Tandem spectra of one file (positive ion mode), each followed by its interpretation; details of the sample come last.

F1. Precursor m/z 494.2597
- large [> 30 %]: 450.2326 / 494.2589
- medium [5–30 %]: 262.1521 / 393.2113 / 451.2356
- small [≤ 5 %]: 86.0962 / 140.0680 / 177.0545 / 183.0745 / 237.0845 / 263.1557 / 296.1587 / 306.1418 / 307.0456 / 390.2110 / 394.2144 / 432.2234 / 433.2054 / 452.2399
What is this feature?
No annotation. RT = 105 s

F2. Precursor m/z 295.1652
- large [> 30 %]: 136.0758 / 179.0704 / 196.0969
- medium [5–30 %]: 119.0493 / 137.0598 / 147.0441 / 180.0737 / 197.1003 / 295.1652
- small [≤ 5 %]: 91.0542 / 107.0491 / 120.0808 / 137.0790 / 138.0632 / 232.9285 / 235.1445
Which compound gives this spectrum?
C15H23N2O4+; most likely C15H22N2O4 as [M+H]+. No structure assigned. Confidence 0.97. RT = 115 s.
Possible structures for C15H22N2O4 [M+H]+ (probability): COC(=O)C(Cc1ccc(O)cc1)NC(=O)C(N)C(C)C (0.18) | not listed (0.82)

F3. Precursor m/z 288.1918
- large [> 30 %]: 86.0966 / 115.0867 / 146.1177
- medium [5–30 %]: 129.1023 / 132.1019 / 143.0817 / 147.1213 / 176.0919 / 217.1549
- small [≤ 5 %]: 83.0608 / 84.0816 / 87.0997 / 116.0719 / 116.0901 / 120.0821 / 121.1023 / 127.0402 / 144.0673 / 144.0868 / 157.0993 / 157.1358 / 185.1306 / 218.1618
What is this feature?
C13H26N3O4+; most likely C13H25N3O4 as [M+H]+. No structure assigned. Likely class: Polypeptides. Confidence 0.98. RT = 119 s.
Possible structures for C13H25N3O4 [M+H]+ (probability): COC(=O)C(CC(C)C)NC(=O)C(C)NC(=O)C(C)N (in silico) (0.12) | CCC(C)C(NC(=O)C(C)NC(=O)C(C)N)C(=O)OC (in silico) (0.04) | not listed (0.84)

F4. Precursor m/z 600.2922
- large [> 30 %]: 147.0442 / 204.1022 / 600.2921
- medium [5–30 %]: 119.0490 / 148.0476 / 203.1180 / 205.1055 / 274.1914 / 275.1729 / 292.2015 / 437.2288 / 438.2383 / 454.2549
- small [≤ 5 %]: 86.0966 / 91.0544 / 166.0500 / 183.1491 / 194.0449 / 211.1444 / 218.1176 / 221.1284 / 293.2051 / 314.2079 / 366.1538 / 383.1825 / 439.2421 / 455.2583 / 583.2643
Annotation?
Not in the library, but it fragments like Dicoumaroyl Spermidine (O=C(C=Cc1ccc(O)cc1)NCCCCNCCCNC(=O)C=Cc1ccc(O)cc1) offset by +162.0528 = +C6H10O5. Likely C31H41N3O9, observed as [M+H]+. The link is tentative. RT = 120 s

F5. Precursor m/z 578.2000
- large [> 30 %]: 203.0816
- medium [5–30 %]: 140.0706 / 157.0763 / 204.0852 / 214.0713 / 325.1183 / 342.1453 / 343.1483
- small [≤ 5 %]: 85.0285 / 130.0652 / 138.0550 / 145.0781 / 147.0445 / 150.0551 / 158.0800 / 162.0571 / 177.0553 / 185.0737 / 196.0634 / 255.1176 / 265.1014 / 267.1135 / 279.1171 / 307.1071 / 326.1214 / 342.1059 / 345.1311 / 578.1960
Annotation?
No confident match or formula. RT = 124 s

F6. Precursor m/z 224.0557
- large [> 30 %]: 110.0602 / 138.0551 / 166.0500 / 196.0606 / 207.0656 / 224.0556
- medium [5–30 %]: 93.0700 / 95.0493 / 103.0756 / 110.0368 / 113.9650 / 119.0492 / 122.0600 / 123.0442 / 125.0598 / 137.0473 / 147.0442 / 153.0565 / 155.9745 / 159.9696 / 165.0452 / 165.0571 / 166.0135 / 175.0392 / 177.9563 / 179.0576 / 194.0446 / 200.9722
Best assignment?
Composition C10H10NO5+; not identified further. Confidence 0.99. RT = 125 s

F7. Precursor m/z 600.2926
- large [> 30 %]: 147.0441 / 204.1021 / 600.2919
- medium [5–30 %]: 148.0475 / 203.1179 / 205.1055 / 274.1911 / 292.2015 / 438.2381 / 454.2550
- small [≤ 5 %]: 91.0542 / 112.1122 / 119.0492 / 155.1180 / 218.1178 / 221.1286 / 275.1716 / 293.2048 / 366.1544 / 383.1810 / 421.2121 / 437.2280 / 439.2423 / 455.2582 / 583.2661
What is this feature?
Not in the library, but it fragments like Dicoumaroyl Spermidine (O=C(C=Cc1ccc(O)cc1)NCCCCNCCCNC(=O)C=Cc1ccc(O)cc1) offset by +162.0528 = +C6H10O5. That gives C31H41N3O9 ([M+H]+). The formula is firmer than the structure. RT = 126 s

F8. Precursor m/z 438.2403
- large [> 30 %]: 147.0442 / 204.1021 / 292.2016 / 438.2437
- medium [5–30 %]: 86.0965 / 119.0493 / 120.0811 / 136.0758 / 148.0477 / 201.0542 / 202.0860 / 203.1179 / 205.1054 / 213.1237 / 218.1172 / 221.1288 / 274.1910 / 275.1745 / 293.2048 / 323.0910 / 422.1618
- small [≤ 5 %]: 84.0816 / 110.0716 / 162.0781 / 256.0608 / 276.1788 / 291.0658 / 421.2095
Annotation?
C25H31N3O4, [M+H]+: Dicoumaroyl Spermidine or an isomer (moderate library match). O=C(C=Cc1ccc(O)cc1)NCCCCNCCCNC(=O)C=Cc1ccc(O)cc1. RT = 126 s

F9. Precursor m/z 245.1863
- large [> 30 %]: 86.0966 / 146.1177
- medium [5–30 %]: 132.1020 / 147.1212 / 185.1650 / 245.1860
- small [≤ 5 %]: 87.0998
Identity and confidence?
C12H25N2O3+; most likely C12H24N2O3 as [M+H]+. No structure assigned. Likely class: Carboxylic acids and derivatives. Confidence 0.99. RT = 135 s.
Possible structures for C12H24N2O3 [M+H]+ (probability): COC(=O)C(CC(C)C)NC(=O)C(N)C(C)C (0.12) | not listed (0.88)

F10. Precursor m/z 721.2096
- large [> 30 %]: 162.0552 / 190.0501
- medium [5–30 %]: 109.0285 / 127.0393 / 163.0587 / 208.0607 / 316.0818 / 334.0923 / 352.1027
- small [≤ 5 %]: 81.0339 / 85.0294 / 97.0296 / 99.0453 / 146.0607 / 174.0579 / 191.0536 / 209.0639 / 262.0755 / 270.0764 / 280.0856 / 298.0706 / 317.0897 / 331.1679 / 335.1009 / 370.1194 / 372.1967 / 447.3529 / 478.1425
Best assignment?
Unknown. RT = 136 s

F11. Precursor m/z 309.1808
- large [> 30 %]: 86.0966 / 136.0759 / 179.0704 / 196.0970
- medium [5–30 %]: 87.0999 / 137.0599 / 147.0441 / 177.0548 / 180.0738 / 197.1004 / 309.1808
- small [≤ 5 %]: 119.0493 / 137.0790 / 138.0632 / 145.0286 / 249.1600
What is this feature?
Level 3: related to the [M+H]+ ion of Ile-Tyr, CCC(C)C(N)C(=O)NC(Cc1ccc(O)cc1)C(=O)O, with +CH2 (+14.0157 Da). Likely C16H24N2O4, observed as [M+H]+. Most simply one more CH2 (methylated form or homolog), position undetermined. The formula is firmer than the structure. RT = 137 s

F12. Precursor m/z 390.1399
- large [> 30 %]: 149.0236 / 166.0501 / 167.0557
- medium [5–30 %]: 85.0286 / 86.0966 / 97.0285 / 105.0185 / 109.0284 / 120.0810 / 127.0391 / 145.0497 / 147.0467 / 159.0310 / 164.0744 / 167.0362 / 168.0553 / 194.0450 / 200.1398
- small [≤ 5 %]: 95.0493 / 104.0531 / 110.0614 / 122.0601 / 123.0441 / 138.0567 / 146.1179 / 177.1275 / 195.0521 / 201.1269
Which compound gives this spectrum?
Composition C16H24NO10+; not identified further. Confidence 0.99. RT = 141 s

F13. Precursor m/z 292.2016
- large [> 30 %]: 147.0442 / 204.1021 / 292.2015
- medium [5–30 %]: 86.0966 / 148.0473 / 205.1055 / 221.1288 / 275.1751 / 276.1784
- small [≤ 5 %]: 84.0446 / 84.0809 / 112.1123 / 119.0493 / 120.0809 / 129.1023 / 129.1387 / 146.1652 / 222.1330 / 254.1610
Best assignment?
Composition C16H26N3O2+; not identified further. Confidence 1.00. RT = 148 s

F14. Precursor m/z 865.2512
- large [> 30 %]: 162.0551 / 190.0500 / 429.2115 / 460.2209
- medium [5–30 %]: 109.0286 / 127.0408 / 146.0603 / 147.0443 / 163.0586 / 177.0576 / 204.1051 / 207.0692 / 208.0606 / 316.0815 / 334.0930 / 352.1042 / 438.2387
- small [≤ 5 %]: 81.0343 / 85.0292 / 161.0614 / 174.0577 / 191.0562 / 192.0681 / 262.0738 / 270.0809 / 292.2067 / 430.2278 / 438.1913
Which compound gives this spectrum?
No annotation. RT = 150 s

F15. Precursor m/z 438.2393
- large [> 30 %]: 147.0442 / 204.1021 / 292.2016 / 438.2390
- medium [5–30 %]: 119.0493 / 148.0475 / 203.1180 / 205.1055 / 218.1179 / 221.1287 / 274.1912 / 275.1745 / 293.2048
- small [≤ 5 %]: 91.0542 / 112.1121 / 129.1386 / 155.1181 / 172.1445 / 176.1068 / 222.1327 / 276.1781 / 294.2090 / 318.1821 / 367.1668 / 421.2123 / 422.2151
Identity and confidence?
[M+H]+, C25H31N3O4, O=C(C=Cc1ccc(O)cc1)NCCCCNCCCNC(=O)C=Cc1ccc(O)cc1, Dicoumaroyl Spermidine [level 2]. Class: Benzene and substituted derivatives. RT = 150 s

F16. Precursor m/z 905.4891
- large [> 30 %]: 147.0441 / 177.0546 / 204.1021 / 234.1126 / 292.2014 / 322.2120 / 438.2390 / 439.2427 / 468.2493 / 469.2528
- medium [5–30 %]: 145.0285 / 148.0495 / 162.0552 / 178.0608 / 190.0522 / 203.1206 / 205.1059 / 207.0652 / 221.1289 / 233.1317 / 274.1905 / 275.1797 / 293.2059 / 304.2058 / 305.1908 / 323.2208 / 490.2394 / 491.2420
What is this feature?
Unassigned. RT = 153 s

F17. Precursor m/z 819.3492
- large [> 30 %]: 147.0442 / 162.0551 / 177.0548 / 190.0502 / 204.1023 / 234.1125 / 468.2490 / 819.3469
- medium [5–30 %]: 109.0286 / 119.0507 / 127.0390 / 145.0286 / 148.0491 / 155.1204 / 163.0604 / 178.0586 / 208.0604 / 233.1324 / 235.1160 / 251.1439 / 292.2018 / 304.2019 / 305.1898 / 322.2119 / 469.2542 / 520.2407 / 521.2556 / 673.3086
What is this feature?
Unknown. RT = 155 s

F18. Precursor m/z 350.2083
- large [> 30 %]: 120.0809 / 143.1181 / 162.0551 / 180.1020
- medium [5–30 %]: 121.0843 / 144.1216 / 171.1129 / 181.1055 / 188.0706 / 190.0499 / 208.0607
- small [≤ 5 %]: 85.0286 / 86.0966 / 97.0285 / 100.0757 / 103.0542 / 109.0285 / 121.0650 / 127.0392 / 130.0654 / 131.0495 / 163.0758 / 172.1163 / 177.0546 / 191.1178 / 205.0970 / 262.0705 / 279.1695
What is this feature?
C18H28N3O4+; most likely C18H27N3O4 as [M+H]+. No structure assigned. Confidence 1.00. RT = 156 s.
Possible structures for C18H27N3O4 [M+H]+ (probability): COC(=O)C(Cc1ccccc1)NC(=O)C(NC(=O)C(C)N)C(C)C (in silico) (0.14) | not listed (0.86)

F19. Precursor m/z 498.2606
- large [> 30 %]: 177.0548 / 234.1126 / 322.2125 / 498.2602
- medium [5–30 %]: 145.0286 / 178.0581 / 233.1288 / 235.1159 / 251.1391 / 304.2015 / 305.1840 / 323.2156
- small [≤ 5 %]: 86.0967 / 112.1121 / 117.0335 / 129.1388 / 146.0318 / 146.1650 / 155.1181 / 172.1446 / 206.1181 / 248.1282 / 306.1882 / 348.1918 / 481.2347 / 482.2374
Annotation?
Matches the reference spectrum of Di-feruloyl-spermidine. Formula C27H35N3O6, ion [M+H]+, structure COc1cc(C=CC(=O)NCCCCNCCCNC(=O)C=Cc2ccc(O)c(OC)c2)ccc1O. (Benzenoids > Phenols). RT = 156 s

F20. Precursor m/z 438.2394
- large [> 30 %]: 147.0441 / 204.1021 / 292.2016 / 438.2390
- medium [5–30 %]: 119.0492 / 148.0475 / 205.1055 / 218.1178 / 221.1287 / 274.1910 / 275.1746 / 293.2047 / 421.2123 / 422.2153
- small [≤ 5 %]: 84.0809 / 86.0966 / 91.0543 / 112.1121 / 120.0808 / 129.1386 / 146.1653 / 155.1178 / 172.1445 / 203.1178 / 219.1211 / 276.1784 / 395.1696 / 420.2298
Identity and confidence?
Composition C25H32N3O4+; not identified further. Confidence 1.00. RT = 157 s

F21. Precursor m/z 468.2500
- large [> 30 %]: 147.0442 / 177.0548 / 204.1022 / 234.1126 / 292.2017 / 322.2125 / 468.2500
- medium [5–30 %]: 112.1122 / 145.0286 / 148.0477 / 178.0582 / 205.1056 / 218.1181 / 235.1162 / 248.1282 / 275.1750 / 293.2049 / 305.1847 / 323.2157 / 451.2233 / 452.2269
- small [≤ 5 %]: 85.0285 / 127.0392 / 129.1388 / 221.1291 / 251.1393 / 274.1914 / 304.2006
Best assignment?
Composition C26H34N3O5+; not identified further. Confidence 1.00. RT = 158 s

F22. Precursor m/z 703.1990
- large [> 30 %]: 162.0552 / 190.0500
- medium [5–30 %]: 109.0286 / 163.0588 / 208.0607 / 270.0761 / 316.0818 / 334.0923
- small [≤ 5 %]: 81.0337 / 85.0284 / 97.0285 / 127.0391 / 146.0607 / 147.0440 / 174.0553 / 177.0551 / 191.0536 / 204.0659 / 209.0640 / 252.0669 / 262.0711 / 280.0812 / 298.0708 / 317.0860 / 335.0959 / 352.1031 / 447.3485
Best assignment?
Unassigned. RT = 159 s

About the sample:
Source: Zea mays with Bacillus subtilis
Acquired on: Q-Exactive
Preparation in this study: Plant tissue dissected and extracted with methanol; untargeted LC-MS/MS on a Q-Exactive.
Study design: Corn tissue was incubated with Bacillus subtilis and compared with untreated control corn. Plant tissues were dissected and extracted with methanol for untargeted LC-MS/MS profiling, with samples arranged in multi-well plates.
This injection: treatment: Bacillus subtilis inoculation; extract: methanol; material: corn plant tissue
Title: Corn-Bacillus Interaction V
Repository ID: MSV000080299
